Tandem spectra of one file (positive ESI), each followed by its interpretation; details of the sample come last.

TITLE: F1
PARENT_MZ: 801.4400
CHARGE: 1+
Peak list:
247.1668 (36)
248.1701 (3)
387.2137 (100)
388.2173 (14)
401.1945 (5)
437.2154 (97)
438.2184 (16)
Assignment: No annotation. Retention time: 270 s.

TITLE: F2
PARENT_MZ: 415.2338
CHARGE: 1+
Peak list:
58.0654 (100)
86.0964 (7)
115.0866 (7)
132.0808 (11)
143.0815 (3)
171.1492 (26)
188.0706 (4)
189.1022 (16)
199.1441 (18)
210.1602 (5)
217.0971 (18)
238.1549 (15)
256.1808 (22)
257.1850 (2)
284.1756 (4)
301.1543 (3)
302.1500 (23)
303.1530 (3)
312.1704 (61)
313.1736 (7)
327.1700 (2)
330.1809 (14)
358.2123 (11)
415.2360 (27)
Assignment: C22H30N4O4, seen as [M+H]+. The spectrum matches Tentoxin, CC(C)CC1NC(=O)C(C)N(C)C(=O)CNC(=O)C(=Cc2ccccc2)N(C)C1=O (MSI level 2). A positional isomer or stereoisomer could give the same spectrum. (Carboxylic acids and derivatives). Retention time: 271 s.

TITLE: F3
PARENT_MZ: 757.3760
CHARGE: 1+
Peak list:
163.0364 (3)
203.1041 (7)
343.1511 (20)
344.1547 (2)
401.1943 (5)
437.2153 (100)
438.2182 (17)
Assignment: Not annotated. Retention time: 272 s.

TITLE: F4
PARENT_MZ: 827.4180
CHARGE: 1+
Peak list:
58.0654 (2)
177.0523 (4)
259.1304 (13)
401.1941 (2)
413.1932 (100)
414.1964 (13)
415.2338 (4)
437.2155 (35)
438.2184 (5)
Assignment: Not annotated. Retention time: 273 s.

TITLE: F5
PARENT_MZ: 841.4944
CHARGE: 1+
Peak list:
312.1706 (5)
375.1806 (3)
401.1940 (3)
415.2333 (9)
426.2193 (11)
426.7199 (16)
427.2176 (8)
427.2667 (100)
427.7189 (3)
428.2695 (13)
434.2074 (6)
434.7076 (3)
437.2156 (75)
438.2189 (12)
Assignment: No confident match or formula. Retention time: 273 s.

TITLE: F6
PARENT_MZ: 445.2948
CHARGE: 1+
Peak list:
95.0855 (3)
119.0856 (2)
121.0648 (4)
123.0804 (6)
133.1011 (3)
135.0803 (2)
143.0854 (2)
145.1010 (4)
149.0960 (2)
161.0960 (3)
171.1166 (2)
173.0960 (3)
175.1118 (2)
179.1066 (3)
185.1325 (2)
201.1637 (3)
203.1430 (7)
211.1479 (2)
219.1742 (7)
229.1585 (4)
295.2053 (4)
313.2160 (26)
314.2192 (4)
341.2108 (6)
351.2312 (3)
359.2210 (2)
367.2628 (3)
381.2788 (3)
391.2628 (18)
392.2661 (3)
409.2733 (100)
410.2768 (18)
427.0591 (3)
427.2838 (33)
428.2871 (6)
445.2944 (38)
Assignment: Ion formula C27H41O5+; adduct and structure open. Retention time: 273 s.

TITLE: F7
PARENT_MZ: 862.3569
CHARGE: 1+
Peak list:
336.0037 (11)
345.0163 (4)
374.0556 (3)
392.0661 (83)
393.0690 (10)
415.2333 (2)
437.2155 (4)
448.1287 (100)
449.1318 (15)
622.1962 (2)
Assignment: Unknown. Retention time: 276 s.

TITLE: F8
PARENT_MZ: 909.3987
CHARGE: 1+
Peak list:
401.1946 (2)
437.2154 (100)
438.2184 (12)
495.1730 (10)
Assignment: No annotation. Retention time: 276 s.

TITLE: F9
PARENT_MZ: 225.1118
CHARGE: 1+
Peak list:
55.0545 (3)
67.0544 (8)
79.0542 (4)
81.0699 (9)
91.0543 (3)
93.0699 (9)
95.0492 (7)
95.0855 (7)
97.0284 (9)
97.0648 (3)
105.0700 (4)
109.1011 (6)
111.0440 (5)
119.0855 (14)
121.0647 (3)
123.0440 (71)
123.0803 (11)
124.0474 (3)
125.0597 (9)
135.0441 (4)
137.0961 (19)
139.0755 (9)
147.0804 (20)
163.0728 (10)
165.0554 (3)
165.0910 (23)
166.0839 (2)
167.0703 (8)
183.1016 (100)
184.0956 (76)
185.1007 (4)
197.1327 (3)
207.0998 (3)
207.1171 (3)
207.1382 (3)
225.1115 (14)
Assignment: Likely formula C12H16O4 ([M+H]+, ion C12H17O4+). Retention time: 276 s.

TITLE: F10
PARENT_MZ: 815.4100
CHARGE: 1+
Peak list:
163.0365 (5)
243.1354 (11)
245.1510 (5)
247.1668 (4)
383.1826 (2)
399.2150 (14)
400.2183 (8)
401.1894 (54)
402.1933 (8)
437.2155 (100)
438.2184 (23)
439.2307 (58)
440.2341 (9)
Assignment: Not annotated. Retention time: 277 s.

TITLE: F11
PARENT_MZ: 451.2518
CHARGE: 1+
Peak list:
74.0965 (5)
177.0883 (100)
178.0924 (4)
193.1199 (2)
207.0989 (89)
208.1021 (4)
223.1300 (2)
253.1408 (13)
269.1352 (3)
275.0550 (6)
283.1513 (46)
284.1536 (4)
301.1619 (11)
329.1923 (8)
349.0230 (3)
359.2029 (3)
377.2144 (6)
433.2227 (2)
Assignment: Unknown. Retention time: 278 s.

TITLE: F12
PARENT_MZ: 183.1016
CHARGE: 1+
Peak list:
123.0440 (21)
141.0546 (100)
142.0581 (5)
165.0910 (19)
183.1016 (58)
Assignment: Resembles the [M+H]+ spectrum of 2-Methyl-5-(prop-1-en-2-yl)cyclohex-3-enone (C=C(C)C1C=CC(C)C(=O)C1, m/z 151.1117); the precursor differs by +O2. (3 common, 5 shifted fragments) That gives C10H14O3 ([M+H]+). Suggests two more oxygens. Treat the relationship as a lead only. Possibly an in-source product of F9. Retention time: 280 s.

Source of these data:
Source: Alternaria
Instrument: Q Exactive
Time: 3 weeks
Material: fungal culture extract
Extract: ethyl acetate
Method: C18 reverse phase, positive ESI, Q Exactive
Title: Chemical and Genetic Fungal Diversity
Keywords: LCMS, ALTERNARIA
